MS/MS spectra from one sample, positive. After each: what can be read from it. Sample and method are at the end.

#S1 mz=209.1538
Major, >20%: 81.071 [C6H9+] 95.050 [C6H7O+] 97.065 [C6H9O+] 107.086 [C8H11+] 109.065 [C7H9O+] 109.102 [C8H13+] 121.101 [C9H13+ loss of C4H8O2] 133.101 [C10H13+ loss of C3H8O2] 153.091 [C9H13O2+ loss of C4H8] 173.133 [C13H17+ loss of 2 H2O] 191.143 [C13H19O+ loss of H2O] 209.154 [C13H21O2+ precursor]
Minor, <20%: 71.050 [C4H7O+] 79.055 [C6H7+] 91.055 [C7H7+] 93.071 [C7H9+] 95.086 [C7H11+] 99.045 [C5H7O2+] 105.070 [C8H9+] 131.086 [C10H11+ loss of C3H10O2] 135.080 [C9H11O+ loss of C4H10O] 149.133 [C11H17+ loss of C2H4O2]
Call: The ion is C13H21O2+. Confidence 1.00. Collision energy 27.5.

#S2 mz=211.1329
Major, >20%: 55.055 [C4H7+] 67.055 [C5H7+] 79.055 [C6H7+] 81.034 [C5H5O+] 81.071 [C6H9+] 83.050 [C5H7O+] 83.086 [C6H11+] 91.055 [C7H7+] 95.050 [C6H7O+] 105.070 [C8H9+] 157.101 [C12H13+ loss of 3 H2O] 175.112 [C12H15O+ loss of 2 H2O] 193.122 [C12H17O2+ loss of H2O] 211.132 [C12H19O3+ precursor]
Minor, <20%: 69.071 [C5H9+] 93.070 [C7H9+] 95.086 [C7H11+] 111.081 [C7H11O+] 119.086 [C9H11+ loss of C3H8O3] 129.070 [C10H9+ loss of C2H10O3] 133.101 [C10H13+ loss of C2H6O3] 147.117 [C11H15+ loss of CH2O2 + H2O]
Call: The ion is C12H19O3+. Confidence 1.00. Collision energy 27.5.
Candidates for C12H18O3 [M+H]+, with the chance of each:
- 2-furan-octanoic acid, O=C(O)CCCCCCCc1ccco1, p=47%
- not listed, p=53%

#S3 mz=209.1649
Major, >20%: 123.092 [C7H11N2+ loss of C5H10O] 209.165 [C12H21N2O+ precursor]
Minor, <20%: 55.055 [C4H7+] 67.055 [C5H7+] 69.071 [C5H9+] 83.074 85.065 [C5H9O+] 95.050 [C6H7O+] 96.081 [C6H10N+] 121.065 149.060 177.055 182.154 [C11H20NO+ loss of HCN]
Call: Likely formula C12H20N2O ([M+H]+, ion C12H21N2O+). Confidence 0.92. Collision energy 27.5.

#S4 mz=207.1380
Major, >20%: 67.055 [C5H7+] 79.055 [C6H7+] 81.071 [C6H9+] 91.055 [C7H7+] 93.070 [C7H9+] 105.070 [C8H9+] 147.117 [C11H15+ loss of C2H4O2] 171.117 [C13H15+ loss of 2 H2O] 207.138 [C13H19O2+ precursor]
Minor, <20%: 53.039 [C4H5+] 55.055 [C4H7+] 69.071 [C5H9+] 70.011 95.050 [C6H7O+] 95.086 [C7H11+] 107.086 [C8H11+] 117.070 [C9H9+ loss of C4H10O2] 119.086 [C9H11+ loss of C4H8O2] 129.070 [C10H9+ loss of C3H10O2] 145.101 [C11H13+ loss of C2H6O2] 161.133 [C12H17+ loss of CH2O2] 189.128 [C13H17O+ loss of H2O]
Call: The ion is C13H19O2+. Confidence 1.00. Collision energy 27.5.

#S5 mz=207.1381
Major, >20%: 105.070 [C8H9+] 109.065 [C7H9O+ loss of C6H10O] 119.086 [C9H11+ loss of C4H8O2] 121.102 [C9H13+ loss of C4H6O2] 147.117 [C11H15+ loss of C2H4O2] 161.060 161.133 [C12H17+ loss of CH2O2] 189.128 [C13H17O+ loss of H2O] 207.138 [C13H19O2+ precursor]
Minor, <20%: 81.071 [C6H9+] 85.029 [C4H5O2+] 91.055 [C7H7+] 95.086 [C7H11+] 107.086 [C8H11+] 123.081 [C8H11O+ loss of C5H8O] 133.101 [C10H13+ loss of C3H6O2] 145.101 [C11H13+ loss of C2H6O2] 147.081 [C10H11O+ loss of C3H8O] 149.096 [C10H13O+ loss of C3H6O] 156.093 [C12H12+•] 161.096 [C11H13O+ loss of C2H6O] 189.091
Call: The ion is C13H19O2+. Confidence 1.00. Collision energy 27.5.

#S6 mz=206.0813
Major, >20%: 120.081 [C8H10N+ loss of C3H2O3]
Minor, <20%: 91.055 103.055 [C8H7+] 118.065 [C8H8N+ loss of C3H4O3] 146.060 [C9H8NO+ loss of C2H4O2] 188.070 [C11H10NO2+ loss of H2O] 206.081 [C11H12NO3+ precursor]
Call: The ion is C11H12NO3+. Confidence 1.00. Collision energy 27.5.
Candidates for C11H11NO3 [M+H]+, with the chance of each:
- 3-(2,3-dihydroindol-1-yl)-3-oxopropanoic acid, O=C(O)CC(=O)N1CCc2ccccc21, p=12%
- O=C(O)CC(=O)NC=Cc1ccccc1 (in silico), p=3%
- not listed, p=85%

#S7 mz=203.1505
Major, >20%: 70.066 [C4H8N+] 71.061 [C3H7N2+] 72.082 [C4H10N+] 86.097 [C5H12N+] 88.088 [C3H10N3+] 116.071 [C5H10NO2+ loss of C3H9N3] 158.129 [C7H16N3O+ loss of CH3NO] 203.150 [C8H19N4O2+ precursor]
Minor, <20%: 60.045 [C2H6NO+] 85.029 [C4H5O2+] 96.045 [C5H6NO+] 97.029 [C5H5O2+] 98.976 114.055 [C5H8NO2+ loss of C3H11N3] 119.019 126.055 130.065 143.019 148.039 157.076 158.093 [C6H12N3O2+ loss of C2H7N] 161.030
Call: Likely formula C8H18N4O2 ([M+H]+, ion C8H19N4O2+). Class: Carboxylic acids and derivatives. Confidence 0.94. Collision energy 27.5.
Candidates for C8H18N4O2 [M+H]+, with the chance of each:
- Symmetric dimethylarginine, CN=C(NC)NCCCC(N)C(=O)O, p=20%
- not listed, p=80%

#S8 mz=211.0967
Major, >20%: 123.044 [C7H7O2+ loss of C4H8O2] 139.039 [C7H7O3+ loss of C4H8O] 151.039 [C8H7O3+ loss of C3H8O] 155.034 [C7H7O4+ loss of C4H8] 211.097 [C11H15O4+ precursor]
Minor, <20%: 57.071 [C4H9+] 67.055 [C5H7+] 81.034 [C5H5O+] 81.071 [C6H9+] 83.050 [C5H7O+] 93.071 [C7H9+] 95.050 [C6H7O+] 95.086 [C7H11+] 107.086 [C8H11+] 109.102 [C8H13+] 119.086 [C9H11+ loss of C2H4O4] 127.039 [C6H7O3+ loss of C5H8O] 133.101 [C10H13+ loss of CH2O4] 167.070 [C9H11O3+ loss of C2H4O] 169.050 [C8H9O4+ loss of C3H6] 193.086 [C11H13O3+ loss of H2O] 193.159
Call: The ion is C11H15O4+. Confidence 1.00. Collision energy 27.5.

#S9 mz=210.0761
Major, >20%: 178.050 [C9H8NO3+ loss of CH4O] 210.076 [C10H12NO4+ precursor]
Minor, <20%: 95.050 107.050 122.060 [C7H8NO+ loss of C3H4O3] 132.044 [C8H6NO+ loss of C2H6O3] 136.039 137.024 [C7H5O3+ loss of C3H7NO] 150.055 [C8H8NO2+ loss of C2H4O2] 151.063 160.039
Call: The ion is C10H12NO4+. Confidence 0.98. Collision energy 27.5.

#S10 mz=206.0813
Major, >20%: 150.091 [C9H12NO+ loss of C2O2] 178.086 [C10H12NO2+ loss of CO] 206.081 [C11H12NO3+ precursor]
Minor, <20%: 67.055 [C5H7+] 79.055 [C6H7+] 95.050 [C6H7O+] 96.045 [C5H6NO+] 107.073 108.081 [C7H10N+ loss of C4H2O3] 110.061 [C6H8NO+ loss of C5H4O2] 120.081 [C8H10N+ loss of C3H2O3] 122.097 [C8H12N+ loss of C3O3]
Call: The ion is C11H12NO3+. Confidence 1.00. Collision energy 27.5.

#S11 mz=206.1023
Major, >20%: 56.050 [C3H6N+] 57.034 [C3H5O+] 58.066 [C3H8N+] 83.050 [C5H7O+] 84.045 [C4H6NO+] 85.029 [C4H5O2+] 96.081 [C6H10N+] 100.076 [C5H10NO+] 101.060 [C5H9O2+] 114.038 124.076 [C7H10NO+ loss of CH6O4] 142.086 [C7H12NO2+ loss of CH2O2 + H2O] 146.081 [C6H12NO3+ loss of C2H4O2] 160.043 160.097 [C7H14NO3+ loss of CH2O2] 170.081 [C8H12NO3+ loss of 2 H2O] 178.050 188.092 [C8H14NO4+ loss of H2O] 206.101 [C8H16NO5+ precursor]
Minor, <20%: 60.045 [C2H6NO+] 115.039 [C5H7O3+ loss of C3H9NO2] 150.027
Call: Likely formula C8H15NO5 ([M+H]+, ion C8H16NO5+). Confidence 0.93. Collision energy 27.5.

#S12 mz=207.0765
Major, >20%: 91.055 [C7H7+] 109.053 [C6H7NO+•] 110.060 [C6H8NO+ loss of C4H3NO2] 119.086 [C9H11+ loss of CN2O3] 134.060 [C8H8NO+ loss of C2H3NO2] 138.055 [C7H8NO2+ loss of C3H3NO] 147.055 [C8H7N2O+ loss of C2H4O2] 148.039 [C8H6NO2+ loss of C2H5NO] 161.071 [C9H9N2O+ loss of CH2O2] 162.055 [C9H8NO2+ loss of CH3NO] 165.066 [C8H9N2O2+ loss of C2H2O] 180.065 [C9H10NO3+ loss of HCN] 189.067 [C10H9N2O2+ loss of H2O] 207.078 [C10H11N2O3+ precursor]
Minor, <20%: 95.050 [C6H7O+] 95.086 [C7H11+] 105.070 [C8H9+] 121.029 [C7H5O2+ loss of C3H6N2O] 135.044 [C8H7O2+ loss of C2H4N2O] 149.096 189.127 190.050 [C10H8NO3+ loss of NH3]
Call: Likely formula C10H10N2O3 ([M+H]+, ion C10H11N2O3+). Confidence 0.73. Collision energy 27.5.

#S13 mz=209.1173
Major, >20%: 55.019 [C3H3O+] 67.055 [C5H7+] 79.055 [C6H7+] 81.071 [C6H9+] 83.050 [C5H7O+] 91.055 [C7H7+] 93.071 [C7H9+] 97.065 [C6H9O+] 107.086 [C8H11+] 111.045 [C6H7O2+ loss of C6H10O] 111.081 [C7H11O+ loss of C5H6O2] 135.117 [C10H15+ loss of C2H2O3] 145.101 [C11H13+ loss of CH2O2 + H2O] 153.128 [C10H17O+ loss of C2O2] 163.112 [C11H15O+ loss of CH2O2] 181.122 [C11H17O2+ loss of CO] 191.107 [C12H15O2+ loss of H2O] 209.117 [C12H17O3+ precursor]
Minor, <20%: 55.055 [C4H7+] 95.086 [C7H11+] 121.102 [C9H13+ loss of C3H4O3] 125.060 [C7H9O2+ loss of C5H8O]
Call: The ion is C12H17O3+. Confidence 1.00. Collision energy 27.5.

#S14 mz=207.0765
Major, >20%: 91.055 [C7H7+] 109.053 [C6H7NO+•] 110.060 [C6H8NO+ loss of C4H3NO2] 119.086 [C9H11+ loss of CN2O3] 134.060 [C8H8NO+ loss of C2H3NO2] 138.055 [C7H8NO2+ loss of C3H3NO] 147.055 [C8H7N2O+ loss of C2H4O2] 148.039 [C8H6NO2+ loss of C2H5NO] 161.071 [C9H9N2O+ loss of CH2O2] 162.055 [C9H8NO2+ loss of CH3NO] 165.066 [C8H9N2O2+ loss of C2H2O] 180.065 [C9H10NO3+ loss of HCN] 189.067 [C10H9N2O2+ loss of H2O] 207.078 [C10H11N2O3+ precursor]
Minor, <20%: 95.050 [C6H7O+] 95.086 [C7H11+] 105.070 [C8H9+] 121.029 [C7H5O2+ loss of C3H6N2O] 135.044 [C8H7O2+ loss of C2H4N2O] 149.096 189.127 190.050 [C10H8NO3+ loss of NH3]
Call: Likely formula C10H10N2O3 ([M+H]+, ion C10H11N2O3+). Confidence 0.73. Collision energy 27.5.

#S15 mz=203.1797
Major, >20%: 81.071 [C6H9+] 95.086 [C7H11+] 105.070 [C8H9+ loss of C7H14] 107.086 [C8H11+ loss of C7H12] 109.102 [C8H13+ loss of C7H10] 119.086 [C9H11+ loss of C6H12] 133.101 [C10H13+ loss of C5H10] 147.117 [C11H15+ loss of C4H8] 203.180 [C15H23+ precursor]
Minor, <20%: 60.045 67.055 [C5H7+] 69.071 [C5H9+] 79.055 [C6H7+] 84.045 91.055 [C7H7+] 93.071 [C7H9+] 97.029 121.102 [C9H13+ loss of C6H10] 123.117 [C9H15+ loss of C6H8] 126.055 161.133 [C12H17+ loss of C3H6] 175.148 [C13H19+ loss of C2H4]
Call: The ion is C15H23+. Confidence 1.00. Collision energy 27.5.

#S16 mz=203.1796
Major, >20%: 81.071 [C6H9+] 95.086 [C7H11+] 105.070 [C8H9+ loss of C7H14] 109.102 [C8H13+ loss of C7H10] 119.086 [C9H11+ loss of C6H12] 133.101 [C10H13+ loss of C5H10] 147.117 [C11H15+ loss of C4H8] 161.133 [C12H17+ loss of C3H6] 203.180 [C15H23+ precursor]
Minor, <20%: 55.055 [C4H7+] 60.045 67.055 [C5H7+] 69.071 [C5H9+] 79.055 [C6H7+] 84.045 91.055 [C7H7+] 93.071 [C7H9+] 107.086 [C8H11+ loss of C7H12] 121.101 [C9H13+ loss of C6H10] 123.117 [C9H15+ loss of C6H8] 126.055 175.148 [C13H19+ loss of C2H4]
Call: The ion is C15H23+. Confidence 1.00. Collision energy 27.5.

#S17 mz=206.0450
Major, >20%: 178.050 [C9H8NO3+ loss of CO] 206.045 [C10H8NO4+ precursor]
Call: Likely formula C10H7NO4 ([M+H]+, ion C10H8NO4+). Class: Quinolines and derivatives. Confidence 0.99. Collision energy 27.5.
Candidates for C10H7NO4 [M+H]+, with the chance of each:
- xanthurenic acid, O=C(O)c1cc(O)c2cccc(O)c2n1, p=36%
- 6-hydroxykynurenic acid, O=C(O)c1cc(=O)c2cc(O)ccc2[nH]1, p=4%
- not listed, p=60%

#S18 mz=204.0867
Major, >20%: 60.045 [C2H6NO+] 97.029 [C5H5O2+] 204.087 [C8H14NO5+ precursor]
Minor, <20%: 56.050 [C3H6N+] 68.050 [C4H6N+] 69.034 [C4H5O+] 70.066 [C4H8N+] 81.034 84.045 [C4H6NO+] 85.029 [C4H5O2+] 86.061 96.045 [C5H6NO+] 98.061 [C5H8NO+] 99.045 [C5H7O2+] 110.060 [C6H8NO+ loss of C2H6O4] 114.055 [C5H8NO2+ loss of C3H6O3] 126.055 [C6H8NO2+ loss of C2H6O3] 144.066 [C6H10NO3+ loss of C2H4O2] 145.049 [C6H9O4+ loss of C2H5NO] 149.024 168.065 [C8H10NO3+ loss of 2 H2O] 186.077 [C8H12NO4+ loss of H2O]
Call: The ion is C8H14NO5+. Class: Organooxygen compounds. Confidence 1.00. Collision energy 27.5.

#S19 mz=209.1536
Major, >20%: 107.086 [C8H11+] 133.101 [C10H13+ loss of C3H8O2] 135.081 [C9H11O+ loss of C4H10O] 137.096 [C9H13O+ loss of C4H8O]
Minor, <20%: 55.055 [C4H7+] 69.879 79.055 [C6H7+] 81.071 [C6H9+] 91.055 [C7H7+] 93.070 [C7H9+] 105.070 [C8H9+] 109.065 [C7H9O+] 109.102 [C8H13+] 121.065 [C8H9O+ loss of C5H12O] 121.101 [C9H13+ loss of C4H8O2] 122.073 149.060 149.132 [C11H17+ loss of C2H4O2] 167.071 177.054 191.142 209.152 [C13H21O2+ precursor]
Call: The ion is C13H21O2+. Confidence 1.00. Collision energy 27.5.

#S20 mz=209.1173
Major, >20%: 55.019 [C3H3O+] 55.055 [C4H7+] 67.055 [C5H7+] 79.055 [C6H7+] 81.071 [C6H9+] 83.050 [C5H7O+] 91.055 [C7H7+] 93.070 [C7H9+] 106.042 [C7H6O+•] 107.086 [C8H11+] 111.044 [C6H7O2+ loss of C6H10O] 111.081 [C7H11O+ loss of C5H6O2] 121.065 [C8H9O+ loss of C4H8O2] 121.101 [C9H13+ loss of C3H4O3] 135.117 [C10H15+ loss of C2H2O3] 145.101 [C11H13+ loss of CH2O2 + H2O] 149.060 [C9H9O2+ loss of C3H8O] 153.127 [C10H17O+ loss of C2O2] 163.112 [C11H15O+ loss of CH2O2] 181.122 [C11H17O2+ loss of CO] 191.107 [C12H15O2+ loss of H2O] 209.117 [C12H17O3+ precursor]
Call: The ion is C12H17O3+. Confidence 1.00. Collision energy 27.5.

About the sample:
Organism listed for the study: Macadamia ternifolia
Mass spectrometer: Q Exactive
Dataset: Reference metabolome of Macadamia ternifolia, several tissues, redundant spectra removed
